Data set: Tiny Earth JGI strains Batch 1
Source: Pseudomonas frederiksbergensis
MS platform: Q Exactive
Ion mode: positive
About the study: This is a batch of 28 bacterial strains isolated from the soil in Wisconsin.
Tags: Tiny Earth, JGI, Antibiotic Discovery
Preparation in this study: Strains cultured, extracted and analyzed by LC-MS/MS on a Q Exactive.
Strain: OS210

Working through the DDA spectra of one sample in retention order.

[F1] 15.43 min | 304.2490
big peaks (over 33%) | 111.117 [C8H15+]; 91.055 [C7H7+]; 212.238 [C14H30N+ (C2H4O4 lost)]
mid-size peaks (8 to 33%) | 69.071 [C5H9+]; 58.066
small peaks (up to 8%) | 116.987; 199.170 [C12H23O2+]; 141.025; 187.827; 238.134; 98.976; 242.149; 260.942; 83.017
Interpretation: The ion is C16H34NO4+.

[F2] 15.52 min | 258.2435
big peaks (over 33%) | 258.244 [C15H32NO2+ (precursor)]; 230.248 [C14H32NO+ (CO lost)]; 240.233 [C15H30NO+ (H2O lost)]
mid-size peaks (8 to 33%) | 62.061 [C2H8NO+]; 57.071 [C4H9+]; 58.066 [C3H8N+]; 72.045 [C3H6NO+]; 212.238 [C14H30N+ (CH2O2 lost)]
small peaks (up to 8%) | 71.086 [C5H11+]; 85.102; 86.061; 90.056; 240.269
Interpretation: Ion C15H32NO2+, likely [M+H]+ of C15H31NO2; structure open. Likely class: Carboxylic acids and derivatives.
Structure candidates for C15H31NO2 [M+H]+, most likely first: CCCCCCCCCCCCN(C=O)CCO (in silico) (0.20) | not listed (0.80)

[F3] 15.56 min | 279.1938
big peaks (over 33%) | 279.194 [C15H28NaO3+ (precursor)]
mid-size peaks (8 to 33%) | 95.086 [C7H11+]; 81.071 [C6H9+]; 109.102 [C8H13+]; 149.024; 67.055 [C5H7+]
small peaks (up to 8%) | 224.071; 91.953; 57.071 [C4H9+]; 123.117 [C9H15+]; 133.961; 75.048; 62.095
Interpretation: Ion C15H28NaO3+, likely [M+Na]+ of C15H28O3; structure open. Another ion of the same compound would help confirm this.

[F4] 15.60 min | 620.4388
big peaks (over 33%) | 89.061 [C4H9O2+]; 133.086 [C6H13O3+]; 57.071 [C4H9+]; 277.217 [C18H29O2+]; 233.191 [C16H25O+]
mid-size peaks (8 to 33%) | 177.113 [C8H17O4+]; 147.081 [C10H11O+]; 121.065 [C8H9O+]; 165.092 [C10H13O2+]; 321.243 [C20H33O3+]; 87.045 [C4H7O2+]; 603.414 [C32H59O10+ (NH3 lost)]; 422.066
small peaks (up to 8%) | 311.978
Interpretation: Ion C32H62NO10+, likely [M+NH4]+ of C32H58O10; structure open.
Structure candidates for C32H58O10 [M+NH4]+, most likely first: Igepal CA, CC(C)(C)CC(C)(C)c1ccc(OCCOCCOCCOCCOCCOCCOCCOCCOCCO)cc1 (0.48) | CCCCCCCCc1ccc(OCCOCCOCCOCCOCCOCCOCCOCCOCCO)cc1 (0.10) | not listed (0.42)

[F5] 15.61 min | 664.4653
big peaks (over 33%) | 89.060 [C4H9O2+]; 133.086 [C6H13O3+]; 57.071 [C4H9+]; 277.217 [C18H29O2+]
mid-size peaks (8 to 33%) | 233.190 [C16H25O+]; 177.113 [C8H17O4+]; 121.065 [C8H9O+]; 87.045 [C4H7O2+]; 147.081 [C10H11O+]; 165.091 [C10H13O2+]
small peaks (up to 8%) | 664.465 [C34H66NO11+ (precursor)]; 211.134 [C12H19O3+]; 131.071 [C6H11O3+]; 535.310
Interpretation: Ion C34H66NO11+, likely [M+NH4]+ of C34H62O11; structure open.
Structure candidates for C34H62O11 [M+NH4]+, most likely first: Oxtoxynol-10, CC(C)(C)CC(C)(C)c1ccc(OCCOCCOCCOCCOCCOCCOCCOCCOCCOCCO)cc1 (0.48) | CCCCCCCCc1ccc(OCCOCCOCCOCCOCCOCCOCCOCCOCCOCCO)cc1 (0.10) | not listed (0.42)

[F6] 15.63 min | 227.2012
big peaks (over 33%) | 69.071 [C5H9+]; 191.180 [C14H23+ (2 H2O lost)]; 135.117; 83.086 [C6H11+]; 57.071 [C4H9+]; 97.102 [C7H13+]; 95.086 [C7H11+]; 209.190 [C14H25O+ (H2O lost)]; 121.102 [C9H13+]; 109.102 [C8H13+]; 71.086 [C5H11+]; 55.055 [C4H7+]; 81.071 [C6H9+]; 107.086 [C8H11+]
Interpretation: The ion is C14H27O2+.

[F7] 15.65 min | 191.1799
big peaks (over 33%) | 191.180 [C14H23+ (precursor)]; 135.117 [C10H15+ (C4H8 lost)]; 121.102 [C9H13+ (C5H10 lost)]
mid-size peaks (8 to 33%) | 107.086 [C8H11+ (C6H12 lost)]; 95.086 [C7H11+ (C7H12 lost)]; 93.071 [C7H9+ (C7H14 lost)]; 109.102 [C8H13+ (C6H10 lost)]; 149.133 [C11H17+ (C3H6 lost)]; 98.976; 81.071 [C6H9+]; 79.055 [C6H7+]; 116.986
small peaks (up to 8%) | 67.055 [C5H7+]; 123.117 [C9H15+ (C5H8 lost)]
Interpretation: The ion is C14H23+.

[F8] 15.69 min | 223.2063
big peaks (over 33%) | 223.206 [C15H27O+ (precursor)]
mid-size peaks (8 to 33%) | 125.097 [C8H13O+ (C7H14 lost)]
small peaks (up to 8%) | 69.034 [C4H5O+]; 153.128 [C10H17O+ (C5H10 lost)]; 69.071 [C5H9+]; 107.086 [C8H11+]; 57.071 [C4H9+]; 98.976; 83.086 [C6H11+]; 97.066 [C6H9O+]; 55.019 [C3H3O+]; 111.081 [C7H11O+]; 71.086 [C5H11+]; 85.102 [C6H13+]
Interpretation: Ion C15H27O+, likely [M+H]+ of C15H26O; structure open.
Structure candidates for C15H26O [M+H]+, most likely first: 3-heptyl-5,5-dimethylcyclohex-2-en-1-one, CCCCCCCC1=CC(=O)CC(C)(C)C1 (0.43) | not listed (0.57)

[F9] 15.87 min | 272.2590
big peaks (over 33%) | 272.259 [C16H34NO2+ (precursor)]; 244.264 [C15H34NO+ (CO lost)]
mid-size peaks (8 to 33%) | 62.061 [C2H8NO+]; 254.249 [C16H32NO+ (H2O lost)]; 72.045 [C3H6NO+]; 57.071 [C4H9+]; 90.056 [C3H8NO2+]; 71.086 [C5H11+]
small peaks (up to 8%) | 85.102 [C6H13+]; 245.079; 132.849; 226.739; 75.885; 142.966
Interpretation: N-acylethanolamine; NAE 14:0; C16H33NO2; [M+H]+.

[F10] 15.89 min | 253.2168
big peaks (over 33%) | 225.222 [C15H29O+ (CO lost)]; 71.050 [C4H7O+]
mid-size peaks (8 to 33%) | 95.086 [C7H11+]; 81.071 [C6H9+]; 57.071 [C4H9+]; 83.086 [C6H11+]; 109.102 [C8H13+]; 69.071 [C5H9+]; 67.055 [C5H7+]; 71.086 [C5H11+]; 85.102 [C6H13+]
small peaks (up to 8%) | 97.102 [C7H13+]; 123.117 [C9H15+]; 55.055
Interpretation: The ion is C16H29O2+. Likely class: Fatty Acyls.

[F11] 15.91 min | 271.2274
big peaks (over 33%) | 95.086 [C7H11+]; 211.206 [C14H27O+ (C2H4O2 lost)]; 109.102 [C8H13+]; 97.102 [C7H13+]; 81.071 [C6H9+]; 193.196 [C14H25+ (C2H6O3 lost)]
mid-size peaks (8 to 33%) | 69.071 [C5H9+]; 123.117 [C9H15+]; 111.117 [C8H15+]; 137.133 [C10H17+]; 83.086 [C6H11+]; 67.055 [C5H7+]; 257.143; 217.196 [C16H25+ (3 H2O lost)]
Interpretation: Ion C16H31O3+, likely [M+H]+ of C16H30O3; structure open.

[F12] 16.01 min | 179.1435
big peaks (over 33%) | 179.144 [C12H19O+ (precursor)]; 161.133 [C12H17+ (H2O lost)]
mid-size peaks (8 to 33%) | 95.086 [C7H11+ (C5H8O lost)]; 135.117 [C10H15+ (C2H4O lost)]; 119.086 [C9H11+ (C3H8O lost)]; 133.035; 81.071 [C6H9+ (C6H10O lost)]; 133.102 [C10H13+ (C2H6O lost)]; 105.071 [C8H9+ (C4H10O lost)]; 93.071 [C7H9+ (C5H10O lost)]; 121.102 [C9H13+ (C3H6O lost)]; 91.055 [C7H7+ (C5H12O lost)]; 119.020; 67.055 [C5H7+]
Interpretation: The ion is C12H19O+. Possibly formed in the source.

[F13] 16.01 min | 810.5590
big peaks (over 33%) | 89.060 [C4H9O2+]; 133.086 [C6H13O3+]; 71.087 [C5H11+]
mid-size peaks (8 to 33%) | 291.232 [C19H31O2+]; 87.045 [C4H7O2+]; 247.206 [C17H27O+]; 85.102 [C6H13+]; 121.065 [C8H9O+]; 177.113 [C8H17O4+]; 789.081
small peaks (up to 8%) | 471.397; 422.045; 282.089; 146.158
Interpretation: Ion C41H80NO14+, likely [M+NH4]+ of C41H76O14; structure open. Likely class: Phenol ethers.
Structure candidates for C41H76O14 [M+NH4]+, most likely first: CCCCCCCCCc1ccc(OCCOCCOCCOCCOCCOCCOCCOCCOCCOCCOCCOCCOCCO)cc1 (0.46) | CCCCCCC(C)(C)c1ccc(OCCOCCOCCOCCOCCOCCOCCOCCOCCOCCOCCOCCOCCO)cc1 (0.07) | CCC(C)CCC(CC)c1ccc(OCCOCCOCCOCCOCCOCCOCCOCCOCCOCCOCCOCCOCCO)cc1 (0.05) | CCCCCC(C)(CC)c1ccc(OCCOCCOCCOCCOCCOCCOCCOCCOCCOCCOCCOCCOCCO)cc1 (0.04) | not listed (0.38)

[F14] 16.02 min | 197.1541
big peaks (over 33%) | 137.133 [C10H17+ (C2H4O2 lost)]; 81.071 [C6H9+]; 95.086 [C7H11+]
mid-size peaks (8 to 33%) | 161.133 [C12H17+ (2 H2O lost)]; 179.144 [C12H19O+ (H2O lost)]; 67.055 [C5H7+]; 135.117 [C10H15+ (C2H6O2 lost)]; 133.101 [C10H13+ (C2H8O2 lost)]; 119.086 [C9H11+ (C3H10O2 lost)]; 55.055 [C4H7+]
small peaks (up to 8%) | 70.066; 169.134; 105.070 [C8H9+ (C4H12O2 lost)]; 197.154 [C12H21O2+ (precursor)]
Interpretation: The ion is C12H21O2+.

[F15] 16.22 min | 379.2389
big peaks (over 33%) | 250.087 [C16H12NO2+ (*OC(=O)C(C#N)=C(c1ccccc1)c1ccccc1)]; 232.076
mid-size peaks (8 to 33%) | 71.086 [C5H11+]
small peaks (up to 8%) | 204.081 [C15H10N+ (*C(C#N)=C(c1ccccc1)c1ccccc1)]; 57.071 [C4H9+ (*CCCC)]; 168.213; 161.968; 111.847; 60.046; 63.030
Interpretation: C24H27NO2, seen as [M+NH4]+; assigned to Octocrylene, CCCCC(CC)COC(=O)C(C#N)=C(c1ccccc1)c1ccccc1. Likely class: Benzene and substituted derivatives.
Structure candidates for C24H27NO2 [M+NH4]+, most likely first: Octocrylene, CCCCC(CC)COC(=O)C(C#N)=C(c1ccccc1)c1ccccc1 (0.96) | not listed (0.04)

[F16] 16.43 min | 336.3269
big peaks (over 33%) | 319.300 [C22H39O+ (NH3 lost)]; 81.071 [C6H9+]; 109.102 [C8H13+]; 95.086 [C7H11+]; 336.326 [C22H42NO+ (precursor)]; 83.086 [C6H11+]; 69.071 [C5H9+]; 97.102 [C7H13+]; 301.290 [C22H37+ (H2O + NH3 lost)]; 135.117 [C10H15+]; 121.102 [C9H13+]
mid-size peaks (8 to 33%) | 55.055 [C4H7+]; 123.117 [C9H15+]; 67.055 [C5H7+]
Interpretation: The ion is C22H42NO+.

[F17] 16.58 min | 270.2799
big peaks (over 33%) | 270.280 [C17H36NO+ (precursor)]
mid-size peaks (8 to 33%) | 158.154 [C9H20NO+]; 57.071 [C4H9+]; 71.086 [C5H11+]
small peaks (up to 8%) | 104.993; 66.012; 193.790; 106.895; 81.922; 66.014; 70.964
Interpretation: Ion C17H36NO+, likely [M+H]+ of C17H35NO; structure open.
Structure candidates for C17H35NO [M+H]+, most likely first: N,N-bis(2-ethylhexyl)formamide, CCCCC(CC)CN(C=O)CC(CC)CCCC (0.28) | N,N-dioctylformamide, CCCCCCCCN(C=O)CCCCCCCC (0.06) | N-octylnonanamide, CCCCCCCCNC(=O)CCCCCCCC (0.04) | not listed (0.62)

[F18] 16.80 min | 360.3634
big peaks (over 33%) | 360.363 [C25H46N+ (precursor)]; 91.055 [C7H7+]
mid-size peaks (8 to 33%) | 268.301 [C18H38N+ (C7H8 lost)]; 58.066 [C3H8N+]
small peaks (up to 8%) | 70.066 [C4H8N+]; 209.795; 65.088; 80.114; 206.127; 79.069
Interpretation: [M]+ of C25H46N: Cetalkonium, CCCCCCCCCCCCCCCC[N+](C)(C)Cc1ccccc1, or an isomer much like it. Likely class: Benzene and substituted derivatives.
Structure candidates for C25H46N [M]+, most likely first: Cetalkonium, CCCCCCCCCCCCCCCC[N+](C)(C)Cc1ccccc1 (0.96) | not listed (0.04)

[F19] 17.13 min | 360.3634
big peaks (over 33%) | 360.363 [C25H46N+ (precursor)]; 91.055 [C7H7+]
mid-size peaks (8 to 33%) | 268.301 [C18H38N+ (C7H8 lost)]; 58.066 [C3H8N+]
small peaks (up to 8%) | 231.085; 200.089; 348.145; 218.803; 51.930; 52.020
Interpretation: [M]+ of C25H46N: Cetalkonium, CCCCCCCCCCCCCCCC[N+](C)(C)Cc1ccccc1, or an isomer much like it. Likely class: Benzene and substituted derivatives.
Structure candidates for C25H46N [M]+, most likely first: Cetalkonium, CCCCCCCCCCCCCCCC[N+](C)(C)Cc1ccccc1 (0.97) | not listed (0.03)

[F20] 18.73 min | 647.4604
big peaks (over 33%) | 647.461 [C42H64O3P+ (precursor)]
mid-size peaks (8 to 33%) | 291.115 [C16H20O3P+]; 147.117 [C11H15+]; 347.177 [C20H28O3P+]; 57.071 [C4H9+]; 441.294; 235.052 [C12H12O3P+]
small peaks (up to 8%) | 443.383; 433.938; 495.954; 395.708; 307.320; 175.135; 52.083
Interpretation: Ion C42H64O3P+, likely [M+H]+ of C42H63O3P; structure open. Likely class: Benzene and substituted derivatives.
Structure candidates for C42H63O3P [M+H]+, most likely first: Irgafos 168, CC(C)(C)c1ccc(OP(Oc2ccc(C(C)(C)C)cc2C(C)(C)C)Oc2ccc(C(C)(C)C)cc2C(C)(C)C)c(C(C)(C)C)c1 (0.29) | tris(3,5-ditert-butylphenyl) phosphite, CC(C)(C)c1cc(OP(Oc2cc(C(C)(C)C)cc(C(C)(C)C)c2)Oc2cc(C(C)(C)C)cc(C(C)(C)C)c2)cc(C(C)(C)C)c1 (0.14) | tris(2,3-ditert-butylphenyl) phosphite, CC(C)(C)c1cccc(OP(Oc2cccc(C(C)(C)C)c2C(C)(C)C)Oc2cccc(C(C)(C)C)c2C(C)(C)C)c1C(C)(C)C (0.06) | tris(2,5-ditert-butylphenyl) phosphite, CC(C)(C)c1ccc(C(C)(C)C)c(OP(Oc2cc(C(C)(C)C)ccc2C(C)(C)C)Oc2cc(C(C)(C)C)ccc2C(C)(C)C)c1 (0.05) | tris(2,6-ditert-butylphenyl) phosphite, CC(C)(C)c1cccc(C(C)(C)C)c1OP(Oc1c(C(C)(C)C)cccc1C(C)(C)C)Oc1c(C(C)(C)C)cccc1C(C)(C)C (0.04) | not listed (0.42)
